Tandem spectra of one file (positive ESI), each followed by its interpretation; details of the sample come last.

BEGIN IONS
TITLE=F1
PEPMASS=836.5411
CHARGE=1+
91.055 2
95.085 4 C7H11+
105.069 3
109.101 2
117.070 2
119.085 3
121.101 2
124.999 3
131.086 5 C10H11+
133.101 2
147.116 2
157.100 2
159.116 2
184.073 100 C5H15NO4P+
207.998 8
219.174 5 C15H23O+
267.268 2
339.289 3
341.303 15 C21H41O3+
385.275 2
629.414 3
651.534 26
653.474 5
677.469 4 C43H66O4P+ (C3H13NO6 lost)
695.483 13
713.491 2
749.495 11
793.456 4
END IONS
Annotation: [M+H]+ of PS 40:6, C46H78NO10P. RT 1682 s.

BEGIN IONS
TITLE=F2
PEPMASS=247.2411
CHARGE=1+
93.070 3 C7H9+ (C11H22 lost)
95.085 6 C7H11+ (C11H20 lost)
97.101 1 C7H13+ (C11H18 lost)
107.085 5 C8H11+ (C10H20 lost)
109.101 5 C8H13+ (C10H18 lost)
111.117 1
121.101 13 C9H13+ (C9H18 lost)
123.117 2 C9H15+ (C9H16 lost)
135.117 20 C10H15+ (C8H16 lost)
137.132 2 C10H17+ (C8H14 lost)
149.132 16 C11H17+ (C7H14 lost)
151.148 2 C11H19+ (C7H12 lost)
163.148 10 C12H19+ (C6H12 lost)
165.163 3 C12H21+ (C6H10 lost)
177.163 7 C13H21+ (C5H10 lost)
179.179 1 C13H23+ (C5H8 lost)
191.179 6 C14H23+ (C4H8 lost)
205.194 2 C15H25+ (C3H6 lost)
219.210 1
247.241 100 C18H31+ (precursor)
END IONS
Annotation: Ion formula C18H31+; adduct and structure open. RT 1633 s.

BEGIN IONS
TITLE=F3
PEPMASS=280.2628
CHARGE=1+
95.085 8 C7H11+ (C11H23NO lost)
97.101 4 C7H13+ (C11H21NO lost)
100.076 3 C5H10NO+ (C13H24 lost)
109.101 9 C8H13+ (C10H21NO lost)
114.091 5 C6H12NO+ (C12H22 lost)
121.101 4 C9H13+ (C9H21NO lost)
123.117 6 C9H15+ (C9H19NO lost)
128.107 5 C7H14NO+ (C11H20 lost)
133.101 4 C10H13+ (C8H21NO lost)
135.117 5 C10H15+ (C8H19NO lost)
137.132 4 C10H17+ (C8H17NO lost)
142.122 5 C8H16NO+ (C10H18 lost)
147.117 4 C11H15+ (C7H19NO lost)
149.132 6 C11H17+ (C7H17NO lost)
151.148 5 C11H19+ (C7H15NO lost)
156.138 4 C9H18NO+ (C9H16 lost)
161.132 4
163.148 5 C12H19+ (C6H15NO lost)
165.163 7 C12H21+ (C6H13NO lost)
170.154 4 C10H20NO+ (C8H14 lost)
175.148 4
179.179 5 C13H23+ (C5H11NO lost)
184.169 4 C11H22NO+ (C7H12 lost)
189.163 3
198.185 3 C12H24NO+ (C6H10 lost)
245.226 44 C18H29+ (H2O + NH3 lost)
263.237 69 C18H31O+ (NH3 lost)
280.263 100 C18H34NO+ (precursor)
END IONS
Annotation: Ion formula C18H34NO+; adduct and structure open. RT 1748 s.

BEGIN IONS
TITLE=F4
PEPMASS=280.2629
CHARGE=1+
95.085 8 C7H11+ (C11H23NO lost)
97.101 3 C7H13+ (C11H21NO lost)
100.076 3
109.101 8 C8H13+ (C10H21NO lost)
114.091 5 C6H12NO+ (C12H22 lost)
121.101 4 C9H13+ (C9H21NO lost)
123.117 6 C9H15+ (C9H19NO lost)
128.107 5 C7H14NO+ (C11H20 lost)
133.101 4 C10H13+ (C8H21NO lost)
135.117 5 C10H15+ (C8H19NO lost)
137.132 4 C10H17+ (C8H17NO lost)
142.122 4 C8H16NO+ (C10H18 lost)
147.117 4 C11H15+ (C7H19NO lost)
149.132 5 C11H17+ (C7H17NO lost)
151.148 5 C11H19+ (C7H15NO lost)
156.138 4 C9H18NO+ (C9H16 lost)
161.132 5
163.148 5 C12H19+ (C6H15NO lost)
165.163 6 C12H21+ (C6H13NO lost)
170.154 3 C10H20NO+ (C8H14 lost)
175.148 4
179.179 5 C13H23+ (C5H11NO lost)
184.169 4 C11H22NO+ (C7H12 lost)
189.163 3
198.185 3 C12H24NO+ (C6H10 lost)
245.226 41 C18H29+ (H2O + NH3 lost)
263.237 66 C18H31O+ (NH3 lost)
280.263 100 C18H34NO+ (precursor)
END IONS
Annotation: Ion formula C18H34NO+; adduct and structure open. RT 1875 s.

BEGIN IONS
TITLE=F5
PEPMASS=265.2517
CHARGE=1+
93.070 7 C7H9+ (C11H24O lost)
95.085 28 C7H11+ (C11H22O lost)
97.065 12 C6H9O+ (C12H24 lost)
97.101 28 C7H13+ (C11H20O lost)
99.080 2 C6H11O+ (C12H22 lost)
107.085 8 C8H11+ (C10H22O lost)
109.101 21 C8H13+ (C10H20O lost)
111.080 15 C7H11O+ (C11H22 lost)
111.117 15 C8H15+ (C10H18O lost)
113.096 2 C7H13O+ (C11H20 lost)
121.101 18 C9H13+ (C9H20O lost)
123.117 11 C9H15+ (C9H18O lost)
125.096 7 C8H13O+ (C10H20 lost)
125.132 2 C9H17+ (C9H16O lost)
135.116 21 C10H15+ (C8H18O lost)
137.132 5 C10H17+ (C8H16O lost)
139.111 5 C9H15O+ (C9H18 lost)
149.132 15 C11H17+ (C7H16O lost)
151.148 5 C11H19+ (C7H14O lost)
153.127 3 C10H17O+ (C8H16 lost)
163.148 9 C12H19+ (C6H14O lost)
165.163 5 C12H21+ (C6H12O lost)
177.163 5 C13H21+ (C5H12O lost)
191.179 3 C14H23+ (C4H10O lost)
222.976 6
223.977 3
247.241 21 C18H31+ (H2O lost)
265.252 100 C18H33O+ (precursor)
END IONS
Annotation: Ion formula C18H33O+; adduct and structure open. RT 1902 s.

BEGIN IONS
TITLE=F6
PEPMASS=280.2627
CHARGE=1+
95.085 6 C7H11+ (C11H23NO lost)
97.101 3 C7H13+ (C11H21NO lost)
100.076 2
109.101 7 C8H13+ (C10H21NO lost)
114.091 3 C6H12NO+ (C12H22 lost)
121.101 3 C9H13+ (C9H21NO lost)
123.117 5 C9H15+ (C9H19NO lost)
128.107 4 C7H14NO+ (C11H20 lost)
133.101 2 C10H13+ (C8H21NO lost)
135.117 4 C10H15+ (C8H19NO lost)
137.132 3 C10H17+ (C8H17NO lost)
142.122 3 C8H16NO+ (C10H18 lost)
147.117 3 C11H15+ (C7H19NO lost)
149.132 4 C11H17+ (C7H17NO lost)
151.148 4 C11H19+ (C7H15NO lost)
156.138 3 C9H18NO+ (C9H16 lost)
161.132 3
163.148 3 C12H19+ (C6H15NO lost)
165.163 5 C12H21+ (C6H13NO lost)
170.154 3 C10H20NO+ (C8H14 lost)
175.148 3
179.179 4 C13H23+ (C5H11NO lost)
184.169 3 C11H22NO+ (C7H12 lost)
189.163 2
198.185 2 C12H24NO+ (C6H10 lost)
245.226 31 C18H29+ (H2O + NH3 lost)
263.237 49 C18H31O+ (NH3 lost)
280.263 100 C18H34NO+ (precursor)
END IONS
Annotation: Ion formula C18H34NO+; adduct and structure open. RT 1617 s.

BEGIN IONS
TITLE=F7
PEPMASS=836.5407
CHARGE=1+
91.054 2
93.070 2
95.085 4
105.070 2
107.085 2
109.101 2
117.069 2
119.085 2
124.999 2
131.086 3
145.100 2
147.116 2
184.073 100 C5H15NO4P+
207.997 4
341.304 12 C21H41O3+
354.301 2
385.268 2
651.534 14
653.473 17
677.471 3
695.484 17
713.496 2
738.586 2
749.377 2
749.495 6
775.445 2
777.458 3
793.466 3
END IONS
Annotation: [M+H]+ of PS 40:6, C46H78NO10P. RT 1751 s.

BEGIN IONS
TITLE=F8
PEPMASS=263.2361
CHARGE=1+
93.070 2 C7H9+ (C11H22O lost)
95.085 15 C7H11+ (C11H20O lost)
97.101 1 C7H13+ (C11H18O lost)
99.080 2 C6H11O+ (C12H20 lost)
105.070 1 C8H9+ (C10H22O lost)
107.085 3 C8H11+ (C10H20O lost)
109.101 16 C8H13+ (C10H18O lost)
113.096 2 C7H13O+ (C11H18 lost)
119.085 2 C9H11+ (C9H20O lost)
121.101 5 C9H13+ (C9H18O lost)
123.117 11 C9H15+ (C9H16O lost)
133.101 4 C10H13+ (C8H18O lost)
135.117 4 C10H15+ (C8H16O lost)
137.132 6 C10H17+ (C8H14O lost)
147.116 4 C11H15+ (C7H16O lost)
149.132 5 C11H17+ (C7H14O lost)
151.111 1 C10H15O+ (C8H16 lost)
151.148 4 C11H19+ (C7H12O lost)
161.132 4 C12H17+ (C6H14O lost)
163.148 4 C12H19+ (C6H12O lost)
165.163 4 C12H21+ (C6H10O lost)
175.148 4 C13H19+ (C5H12O lost)
177.164 1 C13H21+ (C5H10O lost)
179.180 1 C13H23+ (C5H8O lost)
189.164 2 C14H21+ (C4H10O lost)
207.174 1 C14H23O+ (C4H8 lost)
245.226 23 C18H29+ (H2O lost)
263.237 100 C18H31O+ (precursor)
END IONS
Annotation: Ion formula C18H31O+; adduct and structure open. RT 1782 s.

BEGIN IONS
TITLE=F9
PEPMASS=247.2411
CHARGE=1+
93.070 3 C7H9+ (C11H22 lost)
95.085 5 C7H11+ (C11H20 lost)
97.101 1 C7H13+ (C11H18 lost)
107.085 5 C8H11+ (C10H20 lost)
109.101 4 C8H13+ (C10H18 lost)
111.116 1
121.101 12 C9H13+ (C9H18 lost)
123.117 2 C9H15+ (C9H16 lost)
135.117 19 C10H15+ (C8H16 lost)
137.132 2 C10H17+ (C8H14 lost)
149.132 15 C11H17+ (C7H14 lost)
151.148 2 C11H19+ (C7H12 lost)
163.148 9 C12H19+ (C6H12 lost)
165.163 2 C12H21+ (C6H10 lost)
177.163 7 C13H21+ (C5H10 lost)
179.179 1 C13H23+ (C5H8 lost)
191.179 6 C14H23+ (C4H8 lost)
205.194 2 C15H25+ (C3H6 lost)
219.211 1
247.241 100 C18H31+ (precursor)
END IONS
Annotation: Ion formula C18H31+; adduct and structure open. RT 1695 s.

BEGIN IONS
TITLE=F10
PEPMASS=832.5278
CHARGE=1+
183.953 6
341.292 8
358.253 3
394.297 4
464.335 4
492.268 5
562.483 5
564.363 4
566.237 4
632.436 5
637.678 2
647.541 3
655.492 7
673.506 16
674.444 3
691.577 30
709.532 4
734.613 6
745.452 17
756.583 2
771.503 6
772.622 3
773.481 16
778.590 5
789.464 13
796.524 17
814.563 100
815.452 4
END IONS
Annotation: Unknown. RT 1694 s.

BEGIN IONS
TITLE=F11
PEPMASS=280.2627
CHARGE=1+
95.085 8 C7H11+ (C11H23NO lost)
97.101 4 C7H13+ (C11H21NO lost)
109.101 9 C8H13+ (C10H21NO lost)
114.091 5 C6H12NO+ (C12H22 lost)
121.101 4 C9H13+ (C9H21NO lost)
123.117 6 C9H15+ (C9H19NO lost)
128.107 5 C7H14NO+ (C11H20 lost)
133.101 3 C10H13+ (C8H21NO lost)
135.117 5 C10H15+ (C8H19NO lost)
137.132 4 C10H17+ (C8H17NO lost)
142.122 4 C8H16NO+ (C10H18 lost)
147.117 4 C11H15+ (C7H19NO lost)
149.132 5 C11H17+ (C7H17NO lost)
151.148 5 C11H19+ (C7H15NO lost)
156.138 4 C9H18NO+ (C9H16 lost)
161.132 5
163.148 5 C12H19+ (C6H15NO lost)
165.163 6 C12H21+ (C6H13NO lost)
170.154 4 C10H20NO+ (C8H14 lost)
175.148 4
179.179 5 C13H23+ (C5H11NO lost)
184.169 4 C11H22NO+ (C7H12 lost)
189.163 3
198.185 3 C12H24NO+ (C6H10 lost)
221.226 3
245.226 43 C18H29+ (H2O + NH3 lost)
263.236 66 C18H31O+ (NH3 lost)
280.263 100 C18H34NO+ (precursor)
END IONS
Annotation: Ion formula C18H34NO+; adduct and structure open. RT 1680 s.

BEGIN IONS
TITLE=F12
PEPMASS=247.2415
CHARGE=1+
93.070 3 C7H9+ (C11H22 lost)
95.085 5 C7H11+ (C11H20 lost)
97.101 1 C7H13+ (C11H18 lost)
107.085 5 C8H11+ (C10H20 lost)
109.101 4 C8H13+ (C10H18 lost)
111.117 1
121.101 12 C9H13+ (C9H18 lost)
123.117 3 C9H15+ (C9H16 lost)
135.116 20 C10H15+ (C8H16 lost)
137.132 2 C10H17+ (C8H14 lost)
149.132 15 C11H17+ (C7H14 lost)
151.148 2 C11H19+ (C7H12 lost)
163.148 10 C12H19+ (C6H12 lost)
165.163 3 C12H21+ (C6H10 lost)
177.163 7 C13H21+ (C5H10 lost)
179.179 1 C13H23+ (C5H8 lost)
191.179 5 C14H23+ (C4H8 lost)
205.195 2 C15H25+ (C3H6 lost)
219.210 1
247.241 100 C18H31+ (precursor)
END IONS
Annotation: Ion formula C18H31+; adduct and structure open. RT 1766 s.

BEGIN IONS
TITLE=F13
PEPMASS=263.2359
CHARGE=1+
93.070 1 C7H9+ (C11H22O lost)
95.085 7 C7H11+ (C11H20O lost)
97.101 1 C7H13+ (C11H18O lost)
99.080 1
105.070 1 C8H9+ (C10H22O lost)
107.085 1 C8H11+ (C10H20O lost)
109.101 7 C8H13+ (C10H18O lost)
113.096 1 C7H13O+ (C11H18 lost)
119.085 1 C9H11+ (C9H20O lost)
121.101 3 C9H13+ (C9H18O lost)
123.116 5 C9H15+ (C9H16O lost)
133.101 2 C10H13+ (C8H18O lost)
135.117 2 C10H15+ (C8H16O lost)
137.132 3 C10H17+ (C8H14O lost)
147.116 2 C11H15+ (C7H16O lost)
149.132 2 C11H17+ (C7H14O lost)
151.148 2 C11H19+ (C7H12O lost)
161.132 2 C12H17+ (C6H14O lost)
163.148 3 C12H19+ (C6H12O lost)
165.163 2 C12H21+ (C6H10O lost)
175.147 2 C13H19+ (C5H12O lost)
177.163 1 C13H21+ (C5H10O lost)
179.179 1 C13H23+ (C5H8O lost)
189.163 2 C14H21+ (C4H10O lost)
207.173 1 C14H23O+ (C4H8 lost)
245.226 15 C18H29+ (H2O lost)
263.236 100 C18H31O+ (precursor)
END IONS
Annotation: Ion formula C18H31O+; adduct and structure open. RT 1646 s.

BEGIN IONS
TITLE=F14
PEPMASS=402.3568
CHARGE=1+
95.086 3
98.096 8 C6H12N+
109.101 1
114.091 2
116.107 5 C6H14NO+
138.127 2
156.138 28 C9H18NO+
174.148 100 C9H20NO2+
192.159 2
211.205 2
269.247 54 C17H33O2+ (C6H15NO2 lost)
283.263 3
311.294 4 C20H39O2+ (C3H9NO2 lost)
384.350 2
402.358 18 C23H48NO4+ (precursor)
END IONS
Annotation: C23H48NO4+; most likely C23H47NO4 as [M+H]+. No structure assigned. RT 1580 s.

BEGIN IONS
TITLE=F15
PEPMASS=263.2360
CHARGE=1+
93.070 1 C7H9+ (C11H22O lost)
95.085 7 C7H11+ (C11H20O lost)
97.101 1 C7H13+ (C11H18O lost)
99.080 1 C6H11O+ (C12H20 lost)
105.070 1
107.085 1 C8H11+ (C10H20O lost)
109.101 7 C8H13+ (C10H18O lost)
111.080 1
113.096 1 C7H13O+ (C11H18 lost)
119.085 1 C9H11+ (C9H20O lost)
121.101 2 C9H13+ (C9H18O lost)
123.117 5 C9H15+ (C9H16O lost)
127.111 1 C8H15O+ (C10H16 lost)
133.101 2 C10H13+ (C8H18O lost)
135.117 2 C10H15+ (C8H16O lost)
137.132 3 C10H17+ (C8H14O lost)
147.117 2 C11H15+ (C7H16O lost)
149.132 2 C11H17+ (C7H14O lost)
151.148 2 C11H19+ (C7H12O lost)
161.132 2 C12H17+ (C6H14O lost)
163.148 2 C12H19+ (C6H12O lost)
165.163 3 C12H21+ (C6H10O lost)
175.148 2 C13H19+ (C5H12O lost)
177.164 1 C13H21+ (C5H10O lost)
179.179 1 C13H23+ (C5H8O lost)
189.163 1 C14H21+ (C4H10O lost)
245.226 15 C18H29+ (H2O lost)
263.237 100 C18H31O+ (precursor)
END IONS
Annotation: Ion formula C18H31O+; adduct and structure open. RT 1705 s.

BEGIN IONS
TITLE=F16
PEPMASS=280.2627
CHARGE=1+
95.085 8 C7H11+ (C11H23NO lost)
97.101 4 C7H13+ (C11H21NO lost)
109.101 9 C8H13+ (C10H21NO lost)
114.091 6 C6H12NO+ (C12H22 lost)
121.101 4 C9H13+ (C9H21NO lost)
123.117 7 C9H15+ (C9H19NO lost)
128.107 5 C7H14NO+ (C11H20 lost)
133.101 4 C10H13+ (C8H21NO lost)
135.117 5 C10H15+ (C8H19NO lost)
137.132 4 C10H17+ (C8H17NO lost)
142.122 5 C8H16NO+ (C10H18 lost)
147.117 4 C11H15+ (C7H19NO lost)
149.132 6 C11H17+ (C7H17NO lost)
151.148 5 C11H19+ (C7H15NO lost)
156.138 3 C9H18NO+ (C9H16 lost)
161.132 4
163.148 5 C12H19+ (C6H15NO lost)
165.163 6 C12H21+ (C6H13NO lost)
170.154 4 C10H20NO+ (C8H14 lost)
175.148 4
179.179 6 C13H23+ (C5H11NO lost)
184.169 4 C11H22NO+ (C7H12 lost)
189.163 3
198.185 3 C12H24NO+ (C6H10 lost)
221.226 3 C16H29+ (C2H5NO lost)
245.226 44 C18H29+ (H2O + NH3 lost)
263.237 67 C18H31O+ (NH3 lost)
280.263 100 C18H34NO+ (precursor)
END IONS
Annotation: Ion formula C18H34NO+; adduct and structure open. RT 1809 s.

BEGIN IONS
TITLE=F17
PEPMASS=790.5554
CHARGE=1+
106.855 5
108.964 4
144.817 4
157.905 4
184.073 100 C5H15NO4P+
185.076 11
208.256 4
225.207 4
287.990 4
394.478 5
413.196 4 C24H29O6+
536.552 4
546.800 4
588.911 5
701.064 5
726.548 5
785.172 5
END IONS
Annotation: Ion formula C42H81NO10P+; adduct and structure open. RT 1788 s.

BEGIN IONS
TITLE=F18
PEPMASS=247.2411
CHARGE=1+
93.070 3 C7H9+ (C11H22 lost)
95.085 6 C7H11+ (C11H20 lost)
97.101 1 C7H13+ (C11H18 lost)
107.085 5 C8H11+ (C10H20 lost)
109.101 4 C8H13+ (C10H18 lost)
121.101 12 C9H13+ (C9H18 lost)
123.117 2 C9H15+ (C9H16 lost)
124.087 1
135.117 20 C10H15+ (C8H16 lost)
137.132 2 C10H17+ (C8H14 lost)
149.132 16 C11H17+ (C7H14 lost)
151.148 2 C11H19+ (C7H12 lost)
163.148 10 C12H19+ (C6H12 lost)
165.163 3 C12H21+ (C6H10 lost)
177.163 7 C13H21+ (C5H10 lost)
179.179 1 C13H23+ (C5H8 lost)
191.179 5 C14H23+ (C4H8 lost)
205.194 3 C15H25+ (C3H6 lost)
219.210 1
247.241 100 C18H31+ (precursor)
END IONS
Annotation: Ion formula C18H31+; adduct and structure open. RT 1907 s.

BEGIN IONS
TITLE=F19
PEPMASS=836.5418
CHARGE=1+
91.055 3
93.070 2
95.085 5 C7H11+
105.069 2
109.101 3
117.069 2
119.085 2
120.966 2
121.101 2
124.999 3
145.102 2
184.073 100 C5H15NO4P+
185.076 2
207.998 5
341.304 16 C21H41O3+
629.409 5
651.387 6
651.532 20
653.475 10
677.474 5
695.483 19 C36H72O10P+ (C10H7N lost)
713.503 4
748.483 2
749.492 10
775.452 3
777.463 3
793.459 4
818.487 3
END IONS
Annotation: [M+H]+ of PS 40:6, C46H78NO10P. RT 1617 s.

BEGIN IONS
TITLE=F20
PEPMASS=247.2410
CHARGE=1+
93.070 3 C7H9+ (C11H22 lost)
95.085 6 C7H11+ (C11H20 lost)
97.101 1 C7H13+ (C11H18 lost)
107.085 6 C8H11+ (C10H20 lost)
109.101 5 C8H13+ (C10H18 lost)
111.117 1
121.101 12 C9H13+ (C9H18 lost)
123.117 3 C9H15+ (C9H16 lost)
135.117 20 C10H15+ (C8H16 lost)
137.132 2 C10H17+ (C8H14 lost)
149.132 16 C11H17+ (C7H14 lost)
151.148 2 C11H19+ (C7H12 lost)
163.148 10 C12H19+ (C6H12 lost)
165.163 3 C12H21+ (C6H10 lost)
177.163 7 C13H21+ (C5H10 lost)
179.179 1 C13H23+ (C5H8 lost)
191.179 5 C14H23+ (C4H8 lost)
205.195 2 C15H25+ (C3H6 lost)
219.210 1
247.241 100 C18H31+ (precursor)
END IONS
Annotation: Ion formula C18H31+; adduct and structure open. RT 1824 s.

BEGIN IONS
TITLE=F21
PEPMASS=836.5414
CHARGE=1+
91.054 9 C7H7+
93.070 8 C7H9+
95.085 10 C7H11+
105.069 7 C8H9+
109.101 8 C8H13+
117.069 9 C9H9+
119.085 10 C9H11+
123.117 5 C9H15+
131.085 12 C10H11+
155.011 6 C3H8O5P+
157.101 5 C12H13+
184.073 100 C5H15NO4P+
207.997 14
337.177 5 C15H30O6P+
341.303 34 C21H41O3+
354.296 7
369.676 5
618.188 6
641.451 5 C36H66O7P+ (C10H13NO3 lost)
651.532 51
653.472 80 C34H70O9P+ (C12H9NO lost)
677.466 9 C43H66O4P+ (C3H13NO6 lost)
695.482 75 C36H72O10P+ (C10H7N lost)
713.490 12 C43H70O6P+ (C3H9NO4 lost)
749.496 23
751.454 7 C41H68O10P+ (C5H11N lost)
777.453 12
793.460 21
END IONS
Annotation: [M+H]+ of PS 40:6, C46H78NO10P. RT 1876 s.

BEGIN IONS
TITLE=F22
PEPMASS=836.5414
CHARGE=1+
93.070 8 C7H9+
95.085 15 C7H11+
105.069 7 C8H9+
106.933 6
109.101 13 C8H13+
117.069 9 C9H9+
119.085 8 C9H11+
131.085 7 C10H11+
145.100 8 C11H13+
184.073 100
207.997 17
267.269 6 C18H35O+
311.236 7 C22H31O+
339.288 8 C21H39O3+
341.304 37 C21H41O3+
359.895 6
437.434 7 C29H57O2+
582.355 7 C31H53NO7P+
651.401 6 C36H60O8P+ (C10H19NO2 lost)
651.535 60 C43H71O4+ (C3H8NO6P lost)
653.474 35
677.472 13 C36H70O9P+ (C10H9NO lost)
695.484 66
713.496 10
749.497 36
776.071 6
777.461 9
793.459 19
END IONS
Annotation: Level 3: PS 40:6 | C46H78NO10P | [M+H]+. RT 1939 s.

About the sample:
Species: Mus musculus
MS platform: LTQ Orbitrap Velos
Extract: MPLEx chloroform/methanol, lipid phase
Material: brain cortex
Method: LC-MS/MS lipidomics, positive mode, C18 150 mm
Strain: C57BL/6J
Time: 1 days
Treatment: wild-type West Nile virus
Dataset: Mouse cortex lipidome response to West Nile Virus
